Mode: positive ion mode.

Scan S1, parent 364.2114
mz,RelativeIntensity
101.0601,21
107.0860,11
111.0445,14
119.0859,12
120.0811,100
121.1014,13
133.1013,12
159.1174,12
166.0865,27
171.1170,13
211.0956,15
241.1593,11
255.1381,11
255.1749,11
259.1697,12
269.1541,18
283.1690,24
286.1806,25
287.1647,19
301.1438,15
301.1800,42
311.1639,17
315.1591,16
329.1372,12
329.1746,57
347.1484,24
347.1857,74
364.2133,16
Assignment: Ion formula C20H30NO5+; adduct and structure open. Estimated probability 1.00. Eluted at 9.0 min.

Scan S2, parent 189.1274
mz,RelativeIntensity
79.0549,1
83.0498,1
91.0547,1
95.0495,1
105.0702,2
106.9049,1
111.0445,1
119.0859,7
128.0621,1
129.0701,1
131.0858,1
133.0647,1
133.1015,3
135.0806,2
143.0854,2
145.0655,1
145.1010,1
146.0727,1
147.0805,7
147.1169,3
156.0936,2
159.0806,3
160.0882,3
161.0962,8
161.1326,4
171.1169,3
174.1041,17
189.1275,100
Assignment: Ion formula C13H17O+; adduct and structure open. Estimated probability 1.00. Eluted at 9.0 min.

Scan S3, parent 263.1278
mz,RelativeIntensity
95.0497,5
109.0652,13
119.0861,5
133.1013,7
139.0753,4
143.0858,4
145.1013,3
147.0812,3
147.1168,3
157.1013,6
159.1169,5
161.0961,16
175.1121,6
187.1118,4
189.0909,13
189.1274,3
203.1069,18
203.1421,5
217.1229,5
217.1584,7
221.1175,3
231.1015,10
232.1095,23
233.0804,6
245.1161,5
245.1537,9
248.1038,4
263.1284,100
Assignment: Ion formula C15H19O4+; adduct and structure open. Estimated probability 1.00. Eluted at 9.0 min.

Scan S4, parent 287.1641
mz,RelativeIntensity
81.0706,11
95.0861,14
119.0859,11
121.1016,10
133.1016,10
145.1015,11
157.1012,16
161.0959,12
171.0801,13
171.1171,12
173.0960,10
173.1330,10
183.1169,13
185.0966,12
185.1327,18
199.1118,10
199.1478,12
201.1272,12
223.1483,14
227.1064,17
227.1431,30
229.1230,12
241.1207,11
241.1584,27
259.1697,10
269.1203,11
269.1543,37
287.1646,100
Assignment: Ion formula C18H23O3+; adduct and structure open. Estimated probability 1.00. Eluted at 9.0 min.

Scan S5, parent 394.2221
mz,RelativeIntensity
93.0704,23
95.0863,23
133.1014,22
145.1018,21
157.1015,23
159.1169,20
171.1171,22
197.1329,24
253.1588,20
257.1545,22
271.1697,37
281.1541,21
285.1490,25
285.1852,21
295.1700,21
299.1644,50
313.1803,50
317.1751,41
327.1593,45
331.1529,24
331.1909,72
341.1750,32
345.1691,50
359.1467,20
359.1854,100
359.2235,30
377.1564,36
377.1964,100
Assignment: Likely formula C21H28O6 ([M+NH4]+, ion C21H32NO6+). Estimated probability 0.97. Eluted at 9.0 min.

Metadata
Source given for the study: environmental samples
MS platform: Q Exactive
Preparation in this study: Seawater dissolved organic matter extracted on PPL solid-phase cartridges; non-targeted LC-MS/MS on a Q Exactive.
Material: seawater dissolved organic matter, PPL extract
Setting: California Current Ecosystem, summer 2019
Extract: PPL solid-phase extraction
Data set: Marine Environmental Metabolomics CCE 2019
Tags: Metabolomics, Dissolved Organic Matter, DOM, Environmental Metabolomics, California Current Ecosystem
